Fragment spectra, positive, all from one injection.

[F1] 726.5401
m/z 184.0729:20% [C5H15NO4P+]  537.4872:16% [C34H65O4+]  543.4336:1%  585.4698:1%  667.4318:2%  724.2396:1%  726.5428:100% [C41H77NO7P+ precursor].
Annotation: The ion is best explained as C41H77NO7P+. Retention 333 s.

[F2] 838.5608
m/z 337.2737:94% [C21H37O3+]  387.2900:100% [C25H39O3+]  561.4880:45% [C36H65O4+]  649.5212:6%  653.5480:7%  780.5441:4%  803.5189:10% [C46H76O9P+ loss of H2O + NH3]  821.5295:54% [C46H78O10P+ loss of NH3]  838.5560:89% [C46H81NO10P+ precursor].
Annotation: The ion is C46H81NO10P+. Class: Glycerophospholipids. Confidence 0.98. Retention 296 s.

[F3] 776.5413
m/z 184.0724:38% [C5H15NO4P+]  311.2581:28% [C19H35O3+]  323.2568:9% [C20H35O3+]  325.2734:100% [C20H37O3+]  337.2736:86% [C21H37O3+]  339.2917:10% [C24H37N+•]  351.2887:28% [C22H39O3+]  587.5042:6% [C38H67O4+]  591.5066:4%  593.4509:4% [C32H66O7P+]  717.4470:7%  717.5222:5%  718.5316:49%  741.5115:15%  758.5694:4%  759.5201:64% [C41H76O10P+ loss of NH3].
Annotation: The ion is C41H79NO10P+. Class: Glycerophospholipids. Confidence 0.92. Retention 301 s.

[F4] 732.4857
m/z 184.0723:12% [C5H15NO4P+]  325.2807:5%  547.4689:100% [C35H63O4+]  591.4986:18% [C37H67O5+].
Annotation: Likely formula C38H70NO10P ([M+H]+, ion C38H71NO10P+). Class: Glycerophospholipids. Confidence 0.99. Retention 285 s.

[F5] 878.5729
m/z 184.0733:5%  601.5193:100% [C39H69O4+]  861.5482:14% [C45H82O13P+ loss of NH3].
Annotation: Level 3: PI 36:3 | C45H81O13P | [M+NH4]+. Sum composition; the individual chains are not resolved. Retention 334 s.

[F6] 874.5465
m/z 311.2571:5% [C19H35O3+]  597.4849:100%  857.5197:17% [C45H78O13P+ loss of NH3]  874.5541:28%.
Annotation: phosphatidylinositol; PI 36:5; C45H77O13P; [M+NH4]+. Sum composition; the individual chains are not resolved. Retention 289 s.

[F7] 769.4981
m/z 311.2597:4% [C19H35O3+]  339.2870:3%  361.2746:1% [C23H37O3+]  431.2162:13%  459.2450:17% [C21H41NaO7P+]  628.5415:1%  769.4997:100% [C40H75NaO10P+ precursor].
Annotation: Likely formula C40H75O10P ([M+Na]+, ion C40H75NaO10P+). Class: Glycerophospholipids. Confidence 0.91. Retention 308 s.

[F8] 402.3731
m/z 135.1179:5%  147.1167:5% [C11H15+]  161.1307:4%  175.1472:4% [C13H19+]  179.1783:6% [C13H23+]  203.1800:8% [C15H23+]  229.1956:5% [C17H25+]  257.2271:5% [C19H29+]  285.2576:8% [C21H33+]  293.1766:5%  294.1820:4%  367.3357:100% [C27H43+ loss of H2O + NH3]  385.3480:82% [C27H45O+ loss of NH3]  402.3719:22% [C27H48NO+ precursor].
Annotation: The ion is C27H48NO+. Class: Steroids and steroid derivatives. Confidence 1.00. Retention 315 s.

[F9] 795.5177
m/z 311.2590:12% [C19H35O3+]  387.2882:11% [C25H39O3+]  517.4727:100% [C31H66O3P+].
Annotation: Likely formula C44H75O10P ([M+H]+, ion C44H76O10P+). Confidence 0.95. Retention 285 s.

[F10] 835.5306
m/z 184.0749:5%  575.5003:57% [C37H67O4+]  649.5157:5% [C36H74O7P+]  650.5215:68%  704.5242:7% [C42H72O8+•]  817.5995:10%  835.5359:100% [C43H80O13P+ precursor].
Annotation: Likely formula C43H79O13P ([M+H]+, ion C43H80O13P+). Class: Glycerophospholipids. Confidence 0.91. Retention 319 s.

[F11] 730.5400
m/z 86.0974:2% [C5H12N+]  124.9996:4% [C2H6O4P+]  184.0722:37% [C5H15NO4P+]  184.8565:2%  184.9608:2%  185.0655:2%  185.1673:2%  476.3141:2% [C24H47NO6P+]  494.3238:3% [C24H49NO7P+]  728.2067:6%  730.5358:100% [C40H77NO8P+ precursor].
Annotation: Lipid: PC 32:2 (C40H76NO8P, [M+H]+). Retention 323 s.

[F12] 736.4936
m/z 184.0732:5% [C5H15NO4P+]  551.4965:15%  595.4733:81% [C39H63O4+]  736.4950:100% [C41H71NO8P+ precursor].
Annotation: The ion is C41H71NO8P+. Class: Glycerophospholipids. Confidence 0.99. Retention 333 s.

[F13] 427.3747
m/z 95.0915:4%  121.1058:5%  139.1077:9%  157.1294:4%  185.1177:100% [C10H17O3+]  297.2332:6%  315.2500:17%  324.3281:6%  410.4038:35%  427.3771:92% [C26H51O4+ precursor].
Annotation: Likely formula C26H50O4 ([M+H]+, ion C26H51O4+). Class: Fatty Acyls. Confidence 0.98. Retention 332 s.
Chance of each structure for C26H50O4 [M+H]+: Dioctyl sebacate, CCCCCCCCOC(=O)CCCCCCCCC(=O)OCCCCCCCC: 0.30; bis(6-methylheptyl) decanedioate, CC(C)CCCCCOC(=O)CCCCCCCCC(=O)OCCCCCC(C)C: 0.08; bis (2ethylhexyl) sebacate, CCCCC(CC)COC(=O)CCCCCCCCC(=O)OCC(CC)CCCC: 0.07; something else: 0.55

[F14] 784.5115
m/z 313.2742:11% [C19H37O3+]  599.5033:100% [C39H67O4+]  784.5135:56% [C42H75NO10P+ precursor].
Annotation: Fragments are those of a phosphatidylserine. Mass fits PS 36:4, C42H74NO10P, as [M+H]+. Only the total of carbons and double bonds is known. Retention 325 s.

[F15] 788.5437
m/z 184.0727:5% [C5H15NO4P+]  311.2561:62% [C19H35O3+]  335.2612:9% [C24H33N+•]  337.2735:55% [C21H37O3+]  339.2869:12% [C21H39O3+]  363.2880:61% [C23H39O3+]  599.4977:9%  603.5338:3% [C39H71O4+]  753.5041:13% [C42H74O9P+ loss of H2O + NH3]  770.5209:3%  771.5176:44% [C42H76O10P+ loss of NH3]  788.5425:100% [C42H79NO10P+ precursor].
Annotation: Likely formula C42H75O10P ([M+NH4]+, ion C42H79NO10P+). Confidence 0.91. Retention 296 s.

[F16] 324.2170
m/z 86.0952:4%  101.0603:2% [C5H9O2+]  111.0802:2% [C7H11O+]  113.0585:2%  131.0679:3%  137.0982:3%  139.0128:2%  142.1252:5%  149.0233:42% [C8H5O3+]  150.0599:3%  181.0674:4%  205.0857:15%  223.1052:5%  223.1475:2% [C17H19+]  229.1467:3%  241.1360:3%  241.1623:2%  242.2452:5%  263.9984:2%  279.0939:6%  279.1574:40% [C16H23O4+ loss of C2H7N]  282.1326:3%  282.1833:12% [C16H26O4+•]  289.1655:5%  306.1436:3%  307.1761:8%  324.2170:100% [C18H30NO4+ precursor].
Annotation: The ion is C18H30NO4+. Confidence 0.91. Retention 290 s.

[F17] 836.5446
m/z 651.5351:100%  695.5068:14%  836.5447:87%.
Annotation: Lipid: PS 40:6 (C46H78NO10P, [M+H]+). Only the total of carbons and double bonds is known. Retention 339 s.

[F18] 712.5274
m/z 184.0715:19%  523.4706:35% [C33H63O4+]  571.4651:2%  712.5259:100% [C40H75NO7P+ precursor].
Annotation: Lipid: PC O-32:4 (C40H74NO7P, [M+H]+). Only the total of carbons and double bonds is known. Retention 310 s.

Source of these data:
Source: Mus musculus
Method: QTOF positive mode
Material: macrophages
Treatment: adipocyte conditioned medium, BSA
Genotype: RAGE knockout
Project: Metabolomics Workbench ST000684 - GNPS - Effect of fatty acids on macrophage (wild type versus knockout) lipid levels
Accession: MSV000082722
